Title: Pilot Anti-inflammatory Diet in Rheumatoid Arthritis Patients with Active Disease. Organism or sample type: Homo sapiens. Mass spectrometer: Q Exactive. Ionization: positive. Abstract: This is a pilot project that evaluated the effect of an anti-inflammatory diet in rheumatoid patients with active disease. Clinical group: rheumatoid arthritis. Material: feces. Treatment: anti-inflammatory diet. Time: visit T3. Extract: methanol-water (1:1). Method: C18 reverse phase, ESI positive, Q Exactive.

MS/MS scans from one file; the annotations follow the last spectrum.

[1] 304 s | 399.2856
• 145.0609 1000 = C5H9N2O3+
• 116.0347 196 = C4H6NO3+
• 381.2753 118 = C21H37N2O4+ (H2O lost)
• 135.1168 83 = C10H15+
• 81.0705 79 = C6H9+
• 95.0860 66 = C7H11+
• 161.1325 63 = C12H17+
• 83.0862 57 = C6H11+
• 175.1487 54 = C13H19+
• 123.1170 48 = C9H15+
• 121.1014 45 = C9H13+
• 107.0858 44 = C8H11+
• 187.0718 43 = C7H11N2O4+
• 97.1019 42 = C7H13+
[2] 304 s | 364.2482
• 136.0758 1000 = C8H10NO+
• 182.0813 830 = C9H12NO3+ (C12H22O lost)
• 165.0549 564 = C9H9O3+ (C12H25NO lost)
• 123.0443 85 = C7H7O2+
• 119.0493 69 = C8H7O+
• 57.0707 65 = C4H9+
• 147.0443 59 = C9H7O2+
• 95.0862 47 = C7H11+
[3] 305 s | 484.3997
• 366.3368 1000 = C23H44NO2+ (C5H10O3 lost)
• 166.1228 325 = C10H16NO+
• 348.3263 281 = C23H42NO+ (C5H12O4 lost)
• 484.4001 243 = precursor
• 154.1229 56 = C9H16NO+
• 138.1279 40 = C9H16N+
[4] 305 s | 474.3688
• 474.3693 1000 = precursor
• 415.3319 238 = C26H43N2O2+ (C2H5NO lost)
• 95.0609 131 = C5H7N2+
• 154.0975 105 = C7H12N3O+
• 432.3590 97 = C26H46N3O2+ (C2H2O lost)
• 112.0873 55 = C5H10N3+
• 81.0453 38 = C4H5N2+
• 136.0869 38 = C7H10N3+
• 456.3582 25 = C28H46N3O2+ (H2O lost)
• 397.3239 24 = C26H41N2O+ (C2H7NO2 lost)
• 81.0705 19 = C6H9+
• 95.0860 17 = C7H11+
• 67.0549 15 = C5H7+
• 97.0765 14 = C5H9N2+
[5] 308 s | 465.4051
• 187.1443 1000 = C9H19N2O2+
• 128.1072 264 = C7H14NO+
• 145.1337 173 = C7H17N2O+
• 86.0970 73 = C5H12N+
• 465.4070 53 = precursor

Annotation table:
1 (399.2856): Composition C21H39N2O5+; not identified further.
2 (364.2482): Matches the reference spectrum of N-Dodecanoyl-L-Tyrosine. Formula C21H33NO4, ion [M+H]+, structure CCCCCCCCCCCC(=O)NC(Cc1ccc(O)cc1)C(=O)O. Chain isomers are possible.
3 (484.3997): Composition C28H54NO5+; not identified further.
4 (474.3688): Best ion formula, uncertain: C28H48N3O3+.
5 (465.4051): Level 4: C28H52N2O3 | [M+H]+.
